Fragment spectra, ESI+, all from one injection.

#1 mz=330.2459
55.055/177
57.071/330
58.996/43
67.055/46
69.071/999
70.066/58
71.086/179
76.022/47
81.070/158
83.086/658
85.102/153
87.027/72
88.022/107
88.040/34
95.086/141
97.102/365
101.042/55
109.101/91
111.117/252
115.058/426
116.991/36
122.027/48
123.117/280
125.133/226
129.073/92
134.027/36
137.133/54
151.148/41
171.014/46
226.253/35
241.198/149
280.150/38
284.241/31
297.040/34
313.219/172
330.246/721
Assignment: Ion C18H36NO2S+, likely [M+H]+ of C18H35NO2S; structure open. Class: Carboxylic acids and derivatives. Retention time: 377 s.
Peaks:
  55.055 C4H7+
  57.071 C4H9+
  58.996 C2H3S+
  67.055 C5H7+
  69.071 C5H9+
  70.066 C4H8N+
  71.086 C5H11+
  76.022 C2H6NS+
  81.070 C6H9+
  83.086 C6H11+
  85.102 C6H13+
  87.027 C4H7S+
  88.022 C3H6NS+
  95.086 C7H11+
  97.102 C7H13+
  101.042 C5H9S+
  109.101 C8H13+
  111.117 C8H15+
  115.058 C6H11S+
  122.027 C3H8NO2S+
  123.117 C9H15+
  125.133 C9H17+
  129.073 C7H13S+
  137.133 C10H17+
  151.148 C11H19+
  330.246 C18H36NO2S+ precursor

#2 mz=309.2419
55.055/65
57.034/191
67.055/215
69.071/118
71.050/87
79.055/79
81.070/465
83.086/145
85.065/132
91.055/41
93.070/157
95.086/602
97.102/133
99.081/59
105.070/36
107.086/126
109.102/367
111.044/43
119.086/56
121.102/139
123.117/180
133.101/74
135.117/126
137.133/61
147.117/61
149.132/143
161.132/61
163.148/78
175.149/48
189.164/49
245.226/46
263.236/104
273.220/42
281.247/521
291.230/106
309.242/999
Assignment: Ion formula C19H33O3+; adduct and structure open. Retention time: 377 s.
Peaks:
  55.055 C4H7+
  57.034 C3H5O+
  67.055 C5H7+
  69.071 C5H9+
  71.050 C4H7O+
  79.055 C6H7+
  81.070 C6H9+
  83.086 C6H11+
  85.065 C5H9O+
  91.055 C7H7+
  93.070 C7H9+
  95.086 C7H11+
  97.102 C7H13+
  99.081 C6H11O+
  105.070 C8H9+
  107.086 C8H11+
  109.102 C8H13+
  111.044 C6H7O2+
  119.086 C9H11+
  121.102 C9H13+
  123.117 C9H15+
  133.101 C10H13+
  135.117 C10H15+
  137.133 C10H17+
  147.117 C11H15+
  149.132 C11H17+
  161.132 C12H17+
  163.148 C12H19+
  175.149 C13H19+
  189.164 C14H21+
  245.226 C18H29+
  281.247 C18H33O2+
  309.242 C19H33O3+ precursor

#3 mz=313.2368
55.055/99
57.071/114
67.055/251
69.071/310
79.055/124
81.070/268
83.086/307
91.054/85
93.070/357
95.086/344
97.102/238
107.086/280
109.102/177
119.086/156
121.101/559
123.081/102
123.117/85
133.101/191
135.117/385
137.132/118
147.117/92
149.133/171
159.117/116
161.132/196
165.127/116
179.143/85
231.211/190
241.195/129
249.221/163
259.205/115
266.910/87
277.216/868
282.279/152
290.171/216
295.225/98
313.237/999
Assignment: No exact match. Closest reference: FA 18:2;O3 ([M+H-H2O]+ 311.2217), shifted by +2.0157 (+H2). That gives C18H33O4+. Probably two more hydrogens (a reduced form); the site is not known. The link is tentative. Retention time: 379 s.
Peaks:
  55.055 C4H7+
  57.071 C4H9+
  67.055 C5H7+
  69.071 C5H9+
  79.055 C6H7+
  81.070 C6H9+
  83.086 C6H11+
  91.054 C7H7+
  93.070 C7H9+
  95.086 C7H11+
  97.102 C7H13+
  107.086 C8H11+
  109.102 C8H13+
  119.086 C9H11+
  121.101 C9H13+
  123.081 C8H11O+
  123.117 C9H15+
  133.101 C10H13+
  135.117 C10H15+
  137.132 C10H17+
  147.117 C11H15+
  149.133 C11H17+
  159.117 C12H15+
  161.132 C12H17+
  165.127 C11H17O+
  179.143 C12H19O+
  231.211 C17H27+
  241.195 C18H25+
  277.216 C18H29O2+
  313.237 C18H33O4+ precursor

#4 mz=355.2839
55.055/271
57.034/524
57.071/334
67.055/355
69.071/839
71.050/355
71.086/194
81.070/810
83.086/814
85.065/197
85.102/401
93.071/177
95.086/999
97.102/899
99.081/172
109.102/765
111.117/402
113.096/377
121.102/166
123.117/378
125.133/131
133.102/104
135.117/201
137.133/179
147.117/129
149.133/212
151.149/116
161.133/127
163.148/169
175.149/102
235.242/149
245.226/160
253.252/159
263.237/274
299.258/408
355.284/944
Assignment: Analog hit: MG 16:1 | [M+H-H2O]+ | delta +44.0262 | +C2H4O. That gives C21H39O4+. The formula is firmer than the structure. Retention time: 392 s.
Peaks:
  55.055 C4H7+
  57.034 C3H5O+
  57.071 C4H9+
  67.055 C5H7+
  69.071 C5H9+
  71.050 C4H7O+
  71.086 C5H11+
  81.070 C6H9+
  83.086 C6H11+
  85.065 C5H9O+
  85.102 C6H13+
  93.071 C7H9+
  95.086 C7H11+
  97.102 C7H13+
  99.081 C6H11O+
  109.102 C8H13+
  111.117 C8H15+
  113.096 C7H13O+
  121.102 C9H13+
  123.117 C9H15+
  125.133 C9H17+
  135.117 C10H15+
  137.133 C10H17+
  149.133 C11H17+
  151.149 C11H19+
  163.148 C12H19+
  263.237 C18H31O+
  355.284 C21H39O4+ precursor

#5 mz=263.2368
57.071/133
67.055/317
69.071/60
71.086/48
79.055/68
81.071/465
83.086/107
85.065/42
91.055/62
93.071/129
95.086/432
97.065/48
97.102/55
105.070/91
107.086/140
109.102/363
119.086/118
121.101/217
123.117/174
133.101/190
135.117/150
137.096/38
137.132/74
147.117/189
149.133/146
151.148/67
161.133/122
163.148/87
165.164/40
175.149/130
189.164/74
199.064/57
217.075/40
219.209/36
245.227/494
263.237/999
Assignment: Ion formula C18H31O+; adduct and structure open. Class: Fatty Acyls. Retention time: 392 s.
Peaks:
  57.071 C4H9+
  67.055 C5H7+
  69.071 C5H9+
  71.086 C5H11+
  79.055 C6H7+
  81.071 C6H9+
  83.086 C6H11+
  85.065 C5H9O+
  91.055 C7H7+
  93.071 C7H9+
  95.086 C7H11+
  97.065 C6H9O+
  97.102 C7H13+
  105.070 C8H9+
  107.086 C8H11+
  109.102 C8H13+
  119.086 C9H11+
  121.101 C9H13+
  123.117 C9H15+
  133.101 C10H13+
  135.117 C10H15+
  137.096 C9H13O+
  137.132 C10H17+
  147.117 C11H15+
  149.133 C11H17+
  151.148 C11H19+
  161.133 C12H17+
  163.148 C12H19+
  165.164 C12H21+
  175.149 C13H19+
  189.164 C14H21+
  245.227 C18H29+
  263.237 C18H31O+ precursor

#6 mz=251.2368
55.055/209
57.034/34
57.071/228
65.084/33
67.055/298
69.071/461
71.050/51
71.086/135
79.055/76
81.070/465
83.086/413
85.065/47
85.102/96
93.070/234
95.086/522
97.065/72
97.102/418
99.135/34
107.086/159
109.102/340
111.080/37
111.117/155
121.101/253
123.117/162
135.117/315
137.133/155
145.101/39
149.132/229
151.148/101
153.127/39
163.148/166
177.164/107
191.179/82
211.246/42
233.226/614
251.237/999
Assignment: Ion formula C17H31O+; adduct and structure open. Retention time: 392 s.
Peaks:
  55.055 C4H7+
  57.034 C3H5O+
  57.071 C4H9+
  67.055 C5H7+
  69.071 C5H9+
  71.050 C4H7O+
  71.086 C5H11+
  79.055 C6H7+
  81.070 C6H9+
  83.086 C6H11+
  85.065 C5H9O+
  85.102 C6H13+
  93.070 C7H9+
  95.086 C7H11+
  97.065 C6H9O+
  97.102 C7H13+
  107.086 C8H11+
  109.102 C8H13+
  111.080 C7H11O+
  111.117 C8H15+
  121.101 C9H13+
  123.117 C9H15+
  135.117 C10H15+
  137.133 C10H17+
  149.132 C11H17+
  151.148 C11H19+
  153.127 C10H17O+
  163.148 C12H19+
  177.164 C13H21+
  233.226 C17H29+
  251.237 C17H31O+ precursor

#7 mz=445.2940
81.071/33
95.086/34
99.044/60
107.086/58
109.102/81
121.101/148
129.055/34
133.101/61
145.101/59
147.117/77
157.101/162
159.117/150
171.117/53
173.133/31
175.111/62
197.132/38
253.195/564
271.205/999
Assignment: Ion formula C27H41O5+; adduct and structure open. Class: Steroids and steroid derivatives. Retention time: 388 s.
Peaks:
  99.044 C5H7O2+
  107.086 C8H11+
  109.102 C8H13+
  121.101 C9H13+
  133.101 C10H13+
  145.101 C11H13+
  147.117 C11H15+
  157.101 C12H13+
  159.117 C12H15+
  171.117 C13H15+
  175.111 C12H15O+
  253.195 C19H25+
  271.205 C19H27O+

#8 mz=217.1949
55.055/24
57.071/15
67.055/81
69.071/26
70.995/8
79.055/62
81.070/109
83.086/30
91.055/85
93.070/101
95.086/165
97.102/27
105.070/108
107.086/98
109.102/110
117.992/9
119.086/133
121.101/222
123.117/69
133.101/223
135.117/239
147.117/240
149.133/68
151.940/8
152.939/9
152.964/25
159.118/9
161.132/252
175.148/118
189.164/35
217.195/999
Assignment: Ion formula C16H25+; adduct and structure open. Retention time: 381 s.
Peaks:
  55.055 C4H7+
  57.071 C4H9+
  67.055 C5H7+
  69.071 C5H9+
  79.055 C6H7+
  81.070 C6H9+
  83.086 C6H11+
  91.055 C7H7+
  93.070 C7H9+
  95.086 C7H11+
  97.102 C7H13+
  105.070 C8H9+
  107.086 C8H11+
  109.102 C8H13+
  119.086 C9H11+
  121.101 C9H13+
  123.117 C9H15+
  133.101 C10H13+
  135.117 C10H15+
  147.117 C11H15+
  149.133 C11H17+
  161.132 C12H17+
  175.148 C13H19+
  189.164 C14H21+
  217.195 C16H25+ precursor

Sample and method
Species: Homo sapiens
Acquired on: Q Exactive
Clinical group: healthy
Material: blood plasma
Extract: methanol-water (4:1)
Method: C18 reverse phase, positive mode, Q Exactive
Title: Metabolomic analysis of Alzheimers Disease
